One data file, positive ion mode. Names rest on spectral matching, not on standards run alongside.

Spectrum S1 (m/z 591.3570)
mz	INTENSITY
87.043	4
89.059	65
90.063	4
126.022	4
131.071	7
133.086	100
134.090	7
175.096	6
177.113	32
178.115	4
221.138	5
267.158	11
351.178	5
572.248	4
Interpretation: [M+H]+ of C26H54O14. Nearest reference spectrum HO-PEG13-OH, OCCOCCOCCOCCOCCOCCOCCOCCOCCOCCOCCOCCOCCO; the fit is partial, so an isomer is as likely. Retention time: 203 s.

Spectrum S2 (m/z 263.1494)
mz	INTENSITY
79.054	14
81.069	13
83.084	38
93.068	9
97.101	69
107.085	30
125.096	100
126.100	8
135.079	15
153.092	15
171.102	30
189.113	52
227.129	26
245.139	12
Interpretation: C12H22O6, [M+H]+: MG 9:1;O2 or an isomer (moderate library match). Only the carbons, unsaturation and extra oxygens of the chain are known. Retention time: 206 s.

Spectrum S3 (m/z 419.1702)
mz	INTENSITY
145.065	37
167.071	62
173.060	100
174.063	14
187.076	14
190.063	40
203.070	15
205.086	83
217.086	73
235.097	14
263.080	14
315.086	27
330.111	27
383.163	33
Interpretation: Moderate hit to syringaresinol, COc1cc(C2OCC3C(c4cc(OC)c(O)c(OC)c4)OCC23)cc(OC)c1O; C22H26O8 as [M+H]+. The formula is firmer than the structure. Belongs to Lignans, neolignans and related compounds / Furanoid lignans. Retention time: 211 s.

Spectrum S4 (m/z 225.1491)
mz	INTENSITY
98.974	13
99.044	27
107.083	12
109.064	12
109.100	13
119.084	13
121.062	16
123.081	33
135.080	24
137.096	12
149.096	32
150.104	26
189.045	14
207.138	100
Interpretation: Ion C13H21O3+, likely [M+H]+ of C13H20O3; structure open. Retention time: 214 s.

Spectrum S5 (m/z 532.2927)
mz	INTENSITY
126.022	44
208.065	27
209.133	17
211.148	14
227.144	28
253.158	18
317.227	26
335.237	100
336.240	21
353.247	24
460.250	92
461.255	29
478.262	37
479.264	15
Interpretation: Ion C26H46NO8S+, likely [M+H]+ of C26H45NO8S; structure open. Retention time: 216 s.
Ranked candidates for C26H45NO8S [M+H]+: 0.04 CC(CCC(=O)NCCS(=O)(=O)O)C1CCC2(O)C3C(O)CC4CC(O)CC(O)C4(C)C3CCC12C | 0.03 CC(CCC(=O)NCCS(=O)(=O)O)C1CCC2C3C(O)C(O)C4CC(O)CCC4(C)C3CC(O)C12C (in silico) | 0.03 CC(CCC(=O)NCCS(=O)(=O)O)C1CCC2C3C(O)CC4CC(O)CC(O)C4(C)C3CC(O)C12C (in silico) | 0.90 none of these

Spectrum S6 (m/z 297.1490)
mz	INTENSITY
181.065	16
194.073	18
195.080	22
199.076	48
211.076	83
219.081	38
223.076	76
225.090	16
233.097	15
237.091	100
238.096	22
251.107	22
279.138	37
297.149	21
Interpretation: The ion is C19H21O3+. Retention time: 225 s.

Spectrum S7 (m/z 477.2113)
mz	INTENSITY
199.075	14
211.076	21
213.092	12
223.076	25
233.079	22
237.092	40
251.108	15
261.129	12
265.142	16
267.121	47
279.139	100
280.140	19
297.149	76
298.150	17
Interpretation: Ion C25H33O9+, likely [M+H]+ of C25H32O9; structure open. Retention time: 228 s.

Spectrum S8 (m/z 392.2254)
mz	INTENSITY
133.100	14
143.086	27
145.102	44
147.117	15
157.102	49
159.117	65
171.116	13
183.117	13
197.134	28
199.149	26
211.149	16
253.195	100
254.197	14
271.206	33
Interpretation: Tentative composition C22H34NO3S+. This ion alone may not settle the call. Retention time: 244 s.

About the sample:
Source: Homo sapiens
Instrument: maXis
Preparation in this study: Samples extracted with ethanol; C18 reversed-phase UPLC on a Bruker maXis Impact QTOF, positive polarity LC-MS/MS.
Clinical group: healthy late preterm infant
Method: C18 RP-UPLC maXis Impact positive mode
Material: feces
Keywords: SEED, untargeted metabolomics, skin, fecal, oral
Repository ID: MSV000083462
